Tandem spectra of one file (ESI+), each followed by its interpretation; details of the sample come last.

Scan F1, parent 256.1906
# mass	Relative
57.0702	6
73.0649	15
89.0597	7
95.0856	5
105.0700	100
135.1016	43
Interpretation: C14H26NO3+; most likely C14H22O3 as [M+NH4]+. No structure assigned. Likely class: Benzene and substituted derivatives. Observed at 189 s.
Ranked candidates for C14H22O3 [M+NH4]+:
CCOCCOCCOC(C)c1ccccc1 (in silico) 15%
not listed 85%

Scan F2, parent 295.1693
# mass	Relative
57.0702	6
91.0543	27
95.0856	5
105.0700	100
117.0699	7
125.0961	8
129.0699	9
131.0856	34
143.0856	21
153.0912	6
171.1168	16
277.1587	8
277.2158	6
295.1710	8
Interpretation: Ion formula C20H23O2+; adduct and structure open. Observed at 190 s.

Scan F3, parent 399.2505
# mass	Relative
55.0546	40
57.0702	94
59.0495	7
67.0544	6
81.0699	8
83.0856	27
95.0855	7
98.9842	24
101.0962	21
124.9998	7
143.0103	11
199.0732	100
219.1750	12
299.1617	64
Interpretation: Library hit: Tri(butoxyethyl)phosphate; C18H39O7P; [M+H]+; CCCCOCCOP(=O)(OCCOCCCC)OCCOCCCC. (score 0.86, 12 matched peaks). Observed at 190 s.

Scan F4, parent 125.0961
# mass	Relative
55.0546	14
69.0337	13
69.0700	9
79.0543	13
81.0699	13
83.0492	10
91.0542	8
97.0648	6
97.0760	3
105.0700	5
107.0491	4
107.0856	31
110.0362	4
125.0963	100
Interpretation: Ion formula C8H13O+; adduct and structure open. Observed at 191 s.

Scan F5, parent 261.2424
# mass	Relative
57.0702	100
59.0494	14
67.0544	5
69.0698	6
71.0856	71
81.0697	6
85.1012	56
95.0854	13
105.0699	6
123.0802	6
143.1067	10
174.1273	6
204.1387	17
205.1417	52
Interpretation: C15H33O3+; most likely C15H32O3 as [M+H]+. No structure assigned. Observed at 191 s.

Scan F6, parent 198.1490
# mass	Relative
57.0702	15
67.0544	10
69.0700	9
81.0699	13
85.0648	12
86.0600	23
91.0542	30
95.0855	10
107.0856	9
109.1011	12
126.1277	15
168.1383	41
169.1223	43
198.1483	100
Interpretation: Ion formula C11H20NO2+; adduct and structure open. Observed at 192 s.

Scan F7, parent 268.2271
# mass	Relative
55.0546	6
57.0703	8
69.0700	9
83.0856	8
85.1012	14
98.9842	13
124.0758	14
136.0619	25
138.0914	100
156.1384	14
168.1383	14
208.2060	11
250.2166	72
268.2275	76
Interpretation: Ion formula C16H30NO2+; adduct and structure open. Observed at 192 s.

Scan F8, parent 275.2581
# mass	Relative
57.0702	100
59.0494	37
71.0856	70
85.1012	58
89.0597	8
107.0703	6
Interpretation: C16H35O3+; most likely C16H34O3 as [M+H]+. No structure assigned. Observed at 193 s.
Ranked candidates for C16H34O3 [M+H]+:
1-(1-decoxypropan-2-yloxy)propan-2-ol, CCCCCCCCCCOCC(C)OCC(C)O 11%
CC(C)CCCC(C)CCOCC(C)OCC(C)O (in silico) 8%
not listed 81%

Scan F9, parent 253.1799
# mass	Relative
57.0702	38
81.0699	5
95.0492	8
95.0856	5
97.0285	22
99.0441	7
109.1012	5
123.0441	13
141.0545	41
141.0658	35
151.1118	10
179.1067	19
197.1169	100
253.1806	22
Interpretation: C15H25O3+; most likely C15H24O3 as [M+H]+. No structure assigned. Observed at 194 s.
Ranked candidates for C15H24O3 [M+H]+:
5,7-ditert-butyl-8-oxabicyclo[3.2.1]octane-3,6-dione, CC(C)(C)C1C(=O)C2(C(C)(C)C)CC(=O)CC1O2 9%
CC(C)(C)CC(=O)C=CC=CC(=O)OC(C)(C)C (in silico) 4%
not listed 87%

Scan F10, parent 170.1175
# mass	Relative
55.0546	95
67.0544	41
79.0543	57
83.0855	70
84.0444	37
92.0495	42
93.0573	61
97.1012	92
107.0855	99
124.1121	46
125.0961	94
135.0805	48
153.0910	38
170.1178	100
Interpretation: Ion formula C9H16NO2+; adduct and structure open. Observed at 194 s.

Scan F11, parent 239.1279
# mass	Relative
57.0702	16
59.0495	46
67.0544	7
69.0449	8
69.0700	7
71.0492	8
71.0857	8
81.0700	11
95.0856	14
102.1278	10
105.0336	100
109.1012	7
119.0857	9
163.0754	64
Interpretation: C13H19O4+; most likely C13H18O4 as [M+H]+. No structure assigned. Likely class: Benzene and substituted derivatives. Observed at 194 s.

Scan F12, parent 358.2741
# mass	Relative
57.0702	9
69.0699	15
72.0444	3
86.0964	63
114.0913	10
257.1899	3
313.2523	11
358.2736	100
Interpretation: Ion formula C23H36NO2+; adduct and structure open. Observed at 194 s.

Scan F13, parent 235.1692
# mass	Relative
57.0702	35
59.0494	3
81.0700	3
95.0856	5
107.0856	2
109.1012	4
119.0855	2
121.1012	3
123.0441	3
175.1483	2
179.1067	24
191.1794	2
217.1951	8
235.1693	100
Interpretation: C15H23O2+; most likely C15H22O2 as [M+H]+. No structure assigned. Observed at 197 s.
Ranked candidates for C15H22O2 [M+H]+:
3,5-Ditert-butyl-4-hydroxybenzaldehyde, CC(C)(C)c1cc(C=O)cc(C(C)(C)C)c1O 11%
3,5-Di-tert-butylsalicylaldehyde, CC(C)(C)c1cc(C=O)c(O)c(C(C)(C)C)c1 11%
3,5-Di-tert-butylbenzoic acid, CC(C)(C)c1cc(C(=O)O)cc(C(C)(C)C)c1 4%
not listed 74%

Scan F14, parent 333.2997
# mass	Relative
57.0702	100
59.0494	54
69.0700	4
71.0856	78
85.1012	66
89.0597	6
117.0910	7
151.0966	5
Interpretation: C19H41O4+; most likely C19H40O4 as [M+H]+. No structure assigned. Observed at 197 s.

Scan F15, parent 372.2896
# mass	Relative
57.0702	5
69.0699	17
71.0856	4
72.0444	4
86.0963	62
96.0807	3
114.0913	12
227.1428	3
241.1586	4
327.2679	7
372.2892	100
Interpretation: Ion formula C24H38NO2+; adduct and structure open. Observed at 197 s.

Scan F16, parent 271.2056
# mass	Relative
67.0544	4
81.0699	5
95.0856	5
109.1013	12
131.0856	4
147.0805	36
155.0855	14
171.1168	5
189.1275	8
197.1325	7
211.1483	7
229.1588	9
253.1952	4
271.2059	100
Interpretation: C19H27O+; most likely C19H26O as [M+H]+. No structure assigned. Observed at 198 s.
Ranked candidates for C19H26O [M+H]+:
CC(C)c1ccc2c(c1)C(=O)CC1C(C)CCCC21C (in silico) 18%
1,1,4a-trimethyl-7-propan-2-yl-3,4-dihydro-2H-fluoren-9-ol, CC(C)c1ccc2c(c1)C(O)=C1C(C)(C)CCCC12C 5%
not listed 77%

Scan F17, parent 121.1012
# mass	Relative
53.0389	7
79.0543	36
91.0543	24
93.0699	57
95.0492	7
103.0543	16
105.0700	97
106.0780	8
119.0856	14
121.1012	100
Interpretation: Ion formula C9H13+; adduct and structure open. Likely class: Benzene and substituted derivatives. Observed at 199 s.

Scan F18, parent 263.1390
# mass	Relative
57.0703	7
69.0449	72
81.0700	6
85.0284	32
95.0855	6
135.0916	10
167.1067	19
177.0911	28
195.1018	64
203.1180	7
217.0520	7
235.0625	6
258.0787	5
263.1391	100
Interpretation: Ion formula C14H19N2O3+; adduct and structure open. Observed at 200 s.

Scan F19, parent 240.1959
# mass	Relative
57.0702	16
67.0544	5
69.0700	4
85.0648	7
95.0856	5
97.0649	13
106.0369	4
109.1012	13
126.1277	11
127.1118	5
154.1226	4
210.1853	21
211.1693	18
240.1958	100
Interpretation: Ion formula C14H26NO2+; adduct and structure open. Observed at 200 s.

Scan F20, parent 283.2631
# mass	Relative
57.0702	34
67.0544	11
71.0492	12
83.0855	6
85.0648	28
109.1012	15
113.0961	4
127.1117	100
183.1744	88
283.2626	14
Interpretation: C18H35O2+; most likely C18H34O2 as [M+H]+. No structure assigned. Likely class: Organooxygen compounds. Observed at 202 s.
Ranked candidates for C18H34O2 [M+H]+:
2,2,5,8,11,11-hexamethyldodecane-3,10-dione, CC(CCC(C)CC(=O)C(C)(C)C)CC(=O)C(C)(C)C 7%
octadecane-5,9-dione, CCCCCCCCCC(=O)CCCC(=O)CCCC 4%
CCCCCCCC(=O)CCCCCC(=O)CCCC (in silico) 4%
CCCCCCCCC(=O)CC(C)CC(=O)CCCC (in silico) 3%
not listed 82%

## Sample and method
MS platform: Q Exactive
Run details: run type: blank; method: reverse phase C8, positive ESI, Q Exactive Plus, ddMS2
Title: Mice GIMap Large-Intestine Positive
